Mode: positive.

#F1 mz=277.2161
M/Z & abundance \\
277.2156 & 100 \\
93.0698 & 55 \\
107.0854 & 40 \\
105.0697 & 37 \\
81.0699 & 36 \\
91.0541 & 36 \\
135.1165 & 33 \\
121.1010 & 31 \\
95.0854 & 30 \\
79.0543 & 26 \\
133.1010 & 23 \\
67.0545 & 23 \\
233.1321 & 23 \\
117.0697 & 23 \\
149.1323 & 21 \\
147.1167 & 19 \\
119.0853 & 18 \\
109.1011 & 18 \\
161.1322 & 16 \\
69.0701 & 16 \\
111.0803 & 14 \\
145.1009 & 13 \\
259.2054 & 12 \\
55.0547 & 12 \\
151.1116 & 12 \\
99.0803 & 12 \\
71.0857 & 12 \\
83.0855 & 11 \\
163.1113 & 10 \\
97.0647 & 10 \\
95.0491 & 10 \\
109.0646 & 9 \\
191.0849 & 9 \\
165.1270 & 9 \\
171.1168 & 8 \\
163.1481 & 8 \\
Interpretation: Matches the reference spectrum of FA 18:4: C18H28O2, ion [M+H]+. Double-bond position and branching are not determined. Eluted at 4.4 min.

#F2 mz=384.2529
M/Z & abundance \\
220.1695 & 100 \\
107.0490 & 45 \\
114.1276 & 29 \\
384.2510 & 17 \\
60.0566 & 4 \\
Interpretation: Best ion formula, uncertain: C24H34NO3+. Estimated probability 0.78. Eluted at 4.0 min.

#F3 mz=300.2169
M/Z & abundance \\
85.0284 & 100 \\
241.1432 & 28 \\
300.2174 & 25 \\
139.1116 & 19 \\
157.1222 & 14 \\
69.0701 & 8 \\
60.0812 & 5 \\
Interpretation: Fragments are those of a acylcarnitine. Mass fits CAR 9:1, C16H29NO4, as [M+H]+. The chain is known only by its carbons and double bonds. Eluted at 4.0 min.

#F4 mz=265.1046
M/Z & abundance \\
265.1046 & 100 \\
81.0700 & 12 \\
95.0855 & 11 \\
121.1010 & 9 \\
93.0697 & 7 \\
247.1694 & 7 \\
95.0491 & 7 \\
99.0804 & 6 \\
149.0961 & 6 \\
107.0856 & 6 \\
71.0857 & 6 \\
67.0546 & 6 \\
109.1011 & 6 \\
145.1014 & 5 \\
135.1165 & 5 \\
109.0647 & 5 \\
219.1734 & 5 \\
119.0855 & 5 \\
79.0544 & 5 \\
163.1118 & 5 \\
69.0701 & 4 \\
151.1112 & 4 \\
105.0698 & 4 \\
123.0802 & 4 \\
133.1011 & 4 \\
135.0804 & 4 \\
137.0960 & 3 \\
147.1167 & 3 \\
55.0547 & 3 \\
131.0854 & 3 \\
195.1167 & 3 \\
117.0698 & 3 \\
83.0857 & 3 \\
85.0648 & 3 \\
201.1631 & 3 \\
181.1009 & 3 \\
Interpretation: Ion C12H18NaO5+, likely [M+Na]+ of C12H18O5; structure open. Estimated probability 0.90. Eluted at 4.7 min.

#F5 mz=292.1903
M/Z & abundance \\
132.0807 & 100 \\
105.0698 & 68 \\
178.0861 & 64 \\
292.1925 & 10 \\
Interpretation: Ion C17H26NO3+, likely [M+H]+ of C17H25NO3; structure open. Estimated probability 0.99. Eluted at 4.0 min.
Chance of each structure for C17H25NO3 [M+H]+: CCCCCC(=O)CC(NCCc1ccccc1)C(=O)O (in silico), p=0.21; other, p=0.79

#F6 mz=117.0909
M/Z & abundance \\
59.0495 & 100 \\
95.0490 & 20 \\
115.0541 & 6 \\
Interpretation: The ion is C6H13O2+. Estimated probability 1.00. Eluted at 4.3 min.

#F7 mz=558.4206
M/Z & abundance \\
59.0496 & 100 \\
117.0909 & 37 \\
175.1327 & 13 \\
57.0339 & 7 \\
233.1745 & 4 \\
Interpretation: PPG (9), CC(O)COC(C)COC(C)COC(C)COC(C)COC(C)COC(C)COC(C)COC(C)CO; C27H56O10, [M+NH4]+. No standard was run. Estimated probability 0.97. Eluted at 4.9 min.
Chance of each structure for C27H56O10 [M+NH4]+: PPG (9), CC(O)COC(C)COC(C)COC(C)COC(C)COC(C)COC(C)COC(C)COC(C)CO, p=0.97; other, p=0.03

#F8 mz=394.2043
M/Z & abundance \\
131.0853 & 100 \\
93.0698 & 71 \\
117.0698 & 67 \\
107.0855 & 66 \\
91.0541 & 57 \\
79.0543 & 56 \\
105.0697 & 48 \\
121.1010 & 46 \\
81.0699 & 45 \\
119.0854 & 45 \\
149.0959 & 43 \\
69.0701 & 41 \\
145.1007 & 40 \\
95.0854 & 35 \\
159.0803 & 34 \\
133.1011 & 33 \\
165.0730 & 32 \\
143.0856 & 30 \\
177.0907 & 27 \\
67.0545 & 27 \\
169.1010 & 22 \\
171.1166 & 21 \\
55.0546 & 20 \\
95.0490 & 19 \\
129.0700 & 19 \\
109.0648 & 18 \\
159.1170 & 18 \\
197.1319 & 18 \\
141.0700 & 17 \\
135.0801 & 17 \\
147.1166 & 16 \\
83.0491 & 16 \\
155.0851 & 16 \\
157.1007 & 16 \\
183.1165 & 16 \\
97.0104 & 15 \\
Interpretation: The ion is C21H32NO4S+. Estimated probability 0.98. Eluted at 4.2 min.

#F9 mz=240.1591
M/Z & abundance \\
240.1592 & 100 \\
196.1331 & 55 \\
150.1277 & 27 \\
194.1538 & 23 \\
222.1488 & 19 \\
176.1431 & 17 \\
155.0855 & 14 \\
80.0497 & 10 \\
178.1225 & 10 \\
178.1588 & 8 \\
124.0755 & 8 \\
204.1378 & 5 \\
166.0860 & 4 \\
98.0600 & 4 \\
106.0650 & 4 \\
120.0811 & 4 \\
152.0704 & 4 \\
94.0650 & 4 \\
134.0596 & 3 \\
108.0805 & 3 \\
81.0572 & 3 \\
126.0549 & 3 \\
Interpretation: Ion C13H22NO3+, likely [M+H]+ of C13H21NO3; structure open. Estimated probability 0.86. Eluted at 4.8 min.

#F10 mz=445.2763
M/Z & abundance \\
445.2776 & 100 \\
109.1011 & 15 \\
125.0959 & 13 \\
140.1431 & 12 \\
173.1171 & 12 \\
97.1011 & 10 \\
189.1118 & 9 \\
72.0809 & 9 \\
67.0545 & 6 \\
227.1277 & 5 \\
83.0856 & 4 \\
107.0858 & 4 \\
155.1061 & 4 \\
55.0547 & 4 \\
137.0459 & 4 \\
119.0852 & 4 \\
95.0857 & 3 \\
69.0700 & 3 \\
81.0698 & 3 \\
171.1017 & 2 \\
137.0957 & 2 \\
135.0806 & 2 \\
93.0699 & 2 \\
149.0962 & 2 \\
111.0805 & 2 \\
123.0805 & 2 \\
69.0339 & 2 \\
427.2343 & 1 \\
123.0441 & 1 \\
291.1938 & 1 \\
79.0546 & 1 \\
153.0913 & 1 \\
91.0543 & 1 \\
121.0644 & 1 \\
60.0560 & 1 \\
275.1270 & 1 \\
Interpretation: Ion C21H42NaO8+, likely [M+Na]+ of C21H42O8; structure open. Class: Organooxygen compounds. Another ion of the same compound would help confirm this. Estimated probability 0.92. Eluted at 4.3 min.

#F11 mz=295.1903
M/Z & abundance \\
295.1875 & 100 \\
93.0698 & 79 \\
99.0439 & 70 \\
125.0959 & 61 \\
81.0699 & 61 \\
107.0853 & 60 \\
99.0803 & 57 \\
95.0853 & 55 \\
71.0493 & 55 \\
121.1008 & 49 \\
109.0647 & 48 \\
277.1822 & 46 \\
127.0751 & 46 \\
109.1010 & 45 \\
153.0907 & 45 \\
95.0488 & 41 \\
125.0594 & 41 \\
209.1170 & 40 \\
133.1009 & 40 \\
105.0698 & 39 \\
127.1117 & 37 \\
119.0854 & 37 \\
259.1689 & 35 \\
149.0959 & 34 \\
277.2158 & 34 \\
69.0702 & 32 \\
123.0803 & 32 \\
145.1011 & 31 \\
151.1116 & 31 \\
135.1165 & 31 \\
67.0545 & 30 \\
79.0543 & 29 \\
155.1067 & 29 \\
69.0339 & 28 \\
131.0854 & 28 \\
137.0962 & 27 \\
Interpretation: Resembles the [M+H-H2O]+ spectrum of FA 18:3;O2 (m/z 293.2111); the precursor differs by +O -CH2. That gives C17H27O4+. The scaffold is a hypothesis. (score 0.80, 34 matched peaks). Eluted at 4.3 min.

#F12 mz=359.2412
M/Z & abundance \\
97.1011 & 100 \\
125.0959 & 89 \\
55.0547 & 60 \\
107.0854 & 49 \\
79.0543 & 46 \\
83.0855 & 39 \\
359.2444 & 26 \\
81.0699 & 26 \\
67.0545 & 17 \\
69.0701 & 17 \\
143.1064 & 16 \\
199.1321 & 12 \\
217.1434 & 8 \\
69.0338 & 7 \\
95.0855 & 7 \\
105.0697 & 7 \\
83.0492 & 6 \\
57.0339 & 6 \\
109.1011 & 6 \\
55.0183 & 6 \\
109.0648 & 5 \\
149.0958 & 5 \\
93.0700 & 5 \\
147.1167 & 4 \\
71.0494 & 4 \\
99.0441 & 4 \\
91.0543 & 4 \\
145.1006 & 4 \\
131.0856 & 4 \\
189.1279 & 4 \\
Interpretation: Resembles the [M+H]+ spectrum of Bonactin (CCC(O)CC1CCC(C(C)C(=O)OC(C)CC2CCC(C(C)C(=O)O)O2)O1, m/z 401.2534); the precursor differs by -C2H2O. Formula C19H34O6, [M+H]+. Treat the relationship as a lead only. Eluted at 4.2 min.

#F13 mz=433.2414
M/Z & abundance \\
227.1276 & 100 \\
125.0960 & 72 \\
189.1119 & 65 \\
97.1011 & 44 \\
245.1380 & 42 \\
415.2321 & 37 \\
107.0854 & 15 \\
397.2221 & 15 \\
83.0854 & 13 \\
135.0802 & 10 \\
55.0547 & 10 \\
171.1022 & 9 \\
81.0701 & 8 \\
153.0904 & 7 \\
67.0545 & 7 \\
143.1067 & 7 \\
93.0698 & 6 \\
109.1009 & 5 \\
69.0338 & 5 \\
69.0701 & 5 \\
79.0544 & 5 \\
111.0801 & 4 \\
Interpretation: Best ion formula, uncertain: C21H37O9+. Eluted at 4.7 min.

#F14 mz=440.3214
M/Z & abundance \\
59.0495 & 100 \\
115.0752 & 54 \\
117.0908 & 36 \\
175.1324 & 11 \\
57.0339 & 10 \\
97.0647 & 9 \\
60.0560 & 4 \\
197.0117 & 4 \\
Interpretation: Ion C21H46NO8+, likely [M+NH4]+ of C21H42O8; structure open. Estimated probability 0.99. Eluted at 4.3 min.
Chance of each structure for C21H42O8 [M+NH4]+: CC(O)COC(C)COC(C)COC(C)COC(C)COC(C)COCC1CO1 (in silico), p=0.10; CC(=O)COC(C)COC(C)COC(C)COC(C)COC(C)COC(C)CO (in silico), p=0.03; other, p=0.87

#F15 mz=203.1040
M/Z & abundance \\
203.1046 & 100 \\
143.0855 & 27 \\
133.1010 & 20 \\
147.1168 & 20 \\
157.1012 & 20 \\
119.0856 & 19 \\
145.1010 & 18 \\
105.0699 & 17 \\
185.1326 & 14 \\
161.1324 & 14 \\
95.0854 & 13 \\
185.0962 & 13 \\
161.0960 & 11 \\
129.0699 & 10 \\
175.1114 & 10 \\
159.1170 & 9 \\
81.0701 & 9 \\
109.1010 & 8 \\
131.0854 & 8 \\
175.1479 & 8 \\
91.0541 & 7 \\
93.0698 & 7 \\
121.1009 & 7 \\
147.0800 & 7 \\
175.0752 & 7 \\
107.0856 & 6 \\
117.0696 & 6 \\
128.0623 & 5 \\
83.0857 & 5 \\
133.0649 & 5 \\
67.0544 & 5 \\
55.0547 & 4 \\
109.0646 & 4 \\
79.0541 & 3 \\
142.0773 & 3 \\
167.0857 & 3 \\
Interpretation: The ion is C11H16NaO2+. Estimated probability 0.91. Eluted at 4.5 min.

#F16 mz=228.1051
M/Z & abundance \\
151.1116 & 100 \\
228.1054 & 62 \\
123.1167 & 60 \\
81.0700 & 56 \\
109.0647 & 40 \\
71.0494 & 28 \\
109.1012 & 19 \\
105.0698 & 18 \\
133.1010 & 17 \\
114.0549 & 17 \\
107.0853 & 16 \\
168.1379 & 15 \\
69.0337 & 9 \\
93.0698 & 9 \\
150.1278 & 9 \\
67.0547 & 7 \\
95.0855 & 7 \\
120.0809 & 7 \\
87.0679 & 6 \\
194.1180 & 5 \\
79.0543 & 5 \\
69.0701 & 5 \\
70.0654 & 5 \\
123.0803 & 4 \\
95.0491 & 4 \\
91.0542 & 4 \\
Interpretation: The ion is C11H18NO2S+. Estimated probability 0.98. Eluted at 4.1 min.

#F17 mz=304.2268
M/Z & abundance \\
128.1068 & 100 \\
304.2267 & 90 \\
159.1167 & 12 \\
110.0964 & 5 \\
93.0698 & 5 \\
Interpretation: The ion is C19H30NO2+. Estimated probability 0.94. Eluted at 4.2 min.

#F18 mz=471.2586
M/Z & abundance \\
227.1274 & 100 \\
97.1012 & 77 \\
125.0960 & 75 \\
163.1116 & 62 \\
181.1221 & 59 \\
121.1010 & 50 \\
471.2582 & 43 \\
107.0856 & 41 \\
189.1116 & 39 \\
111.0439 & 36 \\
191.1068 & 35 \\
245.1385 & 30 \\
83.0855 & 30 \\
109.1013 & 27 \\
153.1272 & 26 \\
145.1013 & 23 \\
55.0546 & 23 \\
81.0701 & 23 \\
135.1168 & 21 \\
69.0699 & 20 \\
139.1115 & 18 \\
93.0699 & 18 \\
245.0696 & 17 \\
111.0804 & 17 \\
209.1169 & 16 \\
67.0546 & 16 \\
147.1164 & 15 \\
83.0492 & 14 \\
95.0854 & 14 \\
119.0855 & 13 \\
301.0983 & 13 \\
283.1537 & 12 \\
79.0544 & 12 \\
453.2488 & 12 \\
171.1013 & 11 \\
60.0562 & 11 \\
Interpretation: The ion is C24H39O9+. Estimated probability 0.96. Eluted at 4.7 min.

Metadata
Source given for the study: environmental samples
Mass spectrometer: Q Exactive
Preparation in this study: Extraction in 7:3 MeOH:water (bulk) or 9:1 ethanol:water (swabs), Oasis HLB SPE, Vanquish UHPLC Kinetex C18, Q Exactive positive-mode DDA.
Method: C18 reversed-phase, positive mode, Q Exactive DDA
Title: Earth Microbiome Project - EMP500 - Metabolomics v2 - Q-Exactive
